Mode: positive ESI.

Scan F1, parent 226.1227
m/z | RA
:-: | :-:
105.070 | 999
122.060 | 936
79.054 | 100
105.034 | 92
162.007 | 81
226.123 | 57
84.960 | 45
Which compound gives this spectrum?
Likely formula C15H15NO ([M+H]+, ion C15H16NO+). Confidence 0.87. It comes off at 503 s.
Possible structures for C15H15NO [M+H]+ (probability): N-[(1R)-1-phenylethyl]benzamide, CC(NC(=O)c1ccccc1)c1ccccc1 0.34 | other 0.66
Peak assignments: m/z 79.054 C6H7+ | m/z 105.034 C7H5O+ | m/z 105.070 C8H9+ | m/z 122.060 C7H8NO+ | m/z 226.123 C15H16NO+ precursor

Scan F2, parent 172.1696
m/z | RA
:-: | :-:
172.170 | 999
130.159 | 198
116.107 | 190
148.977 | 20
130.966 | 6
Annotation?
Likely formula C10H21NO ([M+H]+, ion C10H22NO+). Class: Carboxylic acids and derivatives. Confidence 0.98. It comes off at 505 s.
Possible structures for C10H21NO [M+H]+ (probability): N,N-Dibutylacetamide, CCCCN(CCCC)C(C)=O 0.17 | other 0.83
Peak assignments: m/z 116.107 C6H14NO+ loss of C4H8 | m/z 130.159 C8H20N+ loss of C2H2O | m/z 172.170 C10H22NO+ precursor

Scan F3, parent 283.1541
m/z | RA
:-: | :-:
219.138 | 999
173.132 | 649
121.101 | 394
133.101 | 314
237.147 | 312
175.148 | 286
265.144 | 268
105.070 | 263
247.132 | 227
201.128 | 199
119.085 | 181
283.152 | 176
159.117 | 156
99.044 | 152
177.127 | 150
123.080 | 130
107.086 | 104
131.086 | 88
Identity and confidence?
Ion formula C15H23O5+; adduct and structure open. Confidence 1.00. It comes off at 506 s.
Peak assignments: m/z 99.044 C5H7O2+ | m/z 105.070 C8H9+ | m/z 107.086 C8H11+ | m/z 119.085 C9H11+ | m/z 121.101 C9H13+ | m/z 123.080 C8H11O+ | m/z 131.086 C10H11+ | m/z 133.101 C10H13+ | m/z 159.117 C12H15+ | m/z 173.132 C13H17+ | m/z 175.148 C13H19+ | m/z 177.127 C12H17O+ | m/z 201.128 C14H17O+ loss of CH6O4 | m/z 219.138 C14H19O2+ loss of CH2O2 + H2O | m/z 247.132 C15H19O3+ loss of 2 H2O | m/z 265.144 C15H21O4+ loss of H2O | m/z 283.152 C15H23O5+ precursor

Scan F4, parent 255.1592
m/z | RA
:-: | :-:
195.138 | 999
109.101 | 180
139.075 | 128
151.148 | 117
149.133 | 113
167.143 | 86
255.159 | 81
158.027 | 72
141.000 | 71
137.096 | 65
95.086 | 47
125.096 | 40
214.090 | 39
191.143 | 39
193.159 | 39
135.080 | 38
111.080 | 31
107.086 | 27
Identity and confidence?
Ion formula C14H23O4+; adduct and structure open. Confidence 0.99. It comes off at 508 s.
Peak assignments: m/z 95.086 C7H11+ | m/z 109.101 C8H13+ | m/z 125.096 C8H13O+ | m/z 137.096 C9H13O+ | m/z 139.075 C8H11O2+ | m/z 149.133 C11H17+ | m/z 151.148 C11H19+ | m/z 167.143 C11H19O+ loss of C3H4O3 | m/z 195.138 C12H19O2+ loss of C2H4O2 | m/z 255.159 C14H23O4+ precursor

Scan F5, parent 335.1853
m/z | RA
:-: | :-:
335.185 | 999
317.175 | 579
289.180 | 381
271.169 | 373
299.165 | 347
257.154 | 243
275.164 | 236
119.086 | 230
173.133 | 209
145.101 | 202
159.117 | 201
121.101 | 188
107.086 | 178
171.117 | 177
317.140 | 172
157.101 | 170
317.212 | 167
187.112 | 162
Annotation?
Ion formula C19H27O5+; adduct and structure open. Confidence 1.00. It comes off at 510 s.
Peak assignments: m/z 107.086 C8H11+ | m/z 119.086 C9H11+ | m/z 121.101 C9H13+ | m/z 145.101 C11H13+ | m/z 157.101 C12H13+ | m/z 159.117 C12H15+ | m/z 171.117 C13H15+ | m/z 173.133 C13H17+ | m/z 187.112 C13H15O+ | m/z 257.154 C17H21O2+ loss of C2H6O3 | m/z 271.169 C18H23O2+ loss of CH2O2 + H2O | m/z 275.164 C17H23O3+ loss of C2H4O2 | m/z 289.180 C18H25O3+ loss of CH2O2 | m/z 299.165 C19H23O3+ loss of 2 H2O | m/z 317.175 C19H25O4+ loss of H2O | m/z 335.185 C19H27O5+ precursor

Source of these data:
Source given for the study: environmental samples
Instrument: Q Exactive
This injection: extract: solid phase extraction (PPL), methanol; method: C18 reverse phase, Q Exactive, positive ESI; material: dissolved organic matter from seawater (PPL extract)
Data set: Lab ETNP 2017 and 2018
Keywords: DOM, marine metabolomes
